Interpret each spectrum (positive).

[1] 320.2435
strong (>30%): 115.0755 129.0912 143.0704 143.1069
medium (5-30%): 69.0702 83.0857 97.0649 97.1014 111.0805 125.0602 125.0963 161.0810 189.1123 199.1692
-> Likely formula C16H30O5 ([M+NH4]+, ion C16H34NO5+). Observed at 3.8 min.
Ranked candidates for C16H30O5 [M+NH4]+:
- O=C(O)CCCCCC(=O)OCCCCCCCCCO (in silico), p=0.09
- 8-(8-hydroxyoctoxy)-8-oxooctanoic acid, O=C(O)CCCCCCC(=O)OCCCCCCCCO, p=0.06
- 8-(8-hydroxyoctanoyloxy)octanoic acid, O=C(O)CCCCCCCOC(=O)CCCCCCCO, p=0.04
- O=C(O)CCCCCCCC(=O)OCCCCCCCO (in silico), p=0.03
- not listed, p=0.78
Peak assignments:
- 199.1692 C12H23O2+
- 189.1123 C9H17O4+
- 161.0810 C7H13O4+
- 143.1069 C8H15O2+
- 143.0704 C7H11O3+
- 129.0912 C7H13O2+
- 125.0963 C8H13O+
- 125.0602 C7H9O2+
- 115.0755 C6H11O2+
- 111.0805 C7H11O+
- 97.1014 C7H13+
- 97.0649 C6H9O+
- 83.0857 C6H11+
- 69.0702 C5H9+

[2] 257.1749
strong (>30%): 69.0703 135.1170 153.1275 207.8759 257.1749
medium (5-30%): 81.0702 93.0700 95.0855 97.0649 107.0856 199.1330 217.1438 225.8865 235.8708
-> The ion is C14H25O4+. Observed at 3.8 min.
Peak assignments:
- 257.1749 precursor
- 217.1438 C11H21O4+ (loss of C3H4)
- 199.1330 C11H19O3+ (loss of C3H6O)
- 153.1275 C10H17O+
- 135.1170 C10H15+
- 107.0856 C8H11+
- 97.0649 C6H9O+
- 95.0855 C7H11+
- 93.0700 C7H9+
- 81.0702 C6H9+
- 69.0703 C5H9+

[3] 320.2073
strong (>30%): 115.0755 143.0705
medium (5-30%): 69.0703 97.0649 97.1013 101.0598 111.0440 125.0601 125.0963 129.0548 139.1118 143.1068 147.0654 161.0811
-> Likely formula C15H26O6 ([M+NH4]+, ion C15H30NO6+). Observed at 3.8 min.
Peak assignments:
- 161.0811 C7H13O4+
- 147.0654 C6H11O4+
- 143.1068 C8H15O2+
- 143.0705 C7H11O3+
- 139.1118 C9H15O+
- 129.0548 C6H9O3+
- 125.0963 C8H13O+
- 125.0601 C7H9O2+
- 115.0755 C6H11O2+
- 111.0440 C6H7O2+
- 101.0598 C5H9O2+
- 97.1013 C7H13+
- 97.0649 C6H9O+
- 69.0703 C5H9+

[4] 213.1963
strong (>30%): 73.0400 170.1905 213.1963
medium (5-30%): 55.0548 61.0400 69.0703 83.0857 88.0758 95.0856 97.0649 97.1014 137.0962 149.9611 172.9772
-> Likely formula C12H24N2O ([M+H]+, ion C12H25N2O+). Observed at 3.8 min.
Ranked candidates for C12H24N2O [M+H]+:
- C=CCCCCCCCCCNC(N)=O (in silico), p=0.12
- 5-nonyl-4,5-dihydro-1,3-oxazol-2-amine, CCCCCCCCCC1CN=C(N)O1, p=0.08
- not listed, p=0.80
Peak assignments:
- 213.1963 precursor
- 170.1905 C11H24N+ (loss of HNCO)
- 97.1014 C7H13+
- 97.0649 C6H9O+
- 95.0856 C7H11+
- 88.0758 C4H10NO+
- 83.0857 C6H11+
- 73.0400 C2H5N2O+
- 69.0703 C5H9+
- 55.0548 C4H7+

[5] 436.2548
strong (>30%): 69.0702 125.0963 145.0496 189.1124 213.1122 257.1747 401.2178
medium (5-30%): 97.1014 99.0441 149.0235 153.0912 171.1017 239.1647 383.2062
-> Likely formula C20H34O9 ([M+NH4]+, ion C20H38NO9+). Observed at 3.8 min.
Peak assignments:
- 401.2178 C20H33O8+ (loss of H2O + NH3)
- 383.2062 C20H31O7+ (loss of 2 H2O + NH3)
- 257.1747 C14H25O4+
- 239.1647 C14H23O3+
- 213.1122 C11H17O4+
- 189.1124 C9H17O4+
- 171.1017 C9H15O3+
- 153.0912 C9H13O2+
- 149.0235 C8H5O3+
- 145.0496 C6H9O4+
- 125.0963 C8H13O+
- 99.0441 C5H7O2+
- 97.1014 C7H13+
- 69.0702 C5H9+

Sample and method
Sample origin: Mus musculus
Acquired on: Q Exactive
Method: C18 positive mode DDA Q Exactive
Material: serum
Dataset: Maternal Infant Mouse Antibiotics
Keywords: antibiotics, milk
MassIVE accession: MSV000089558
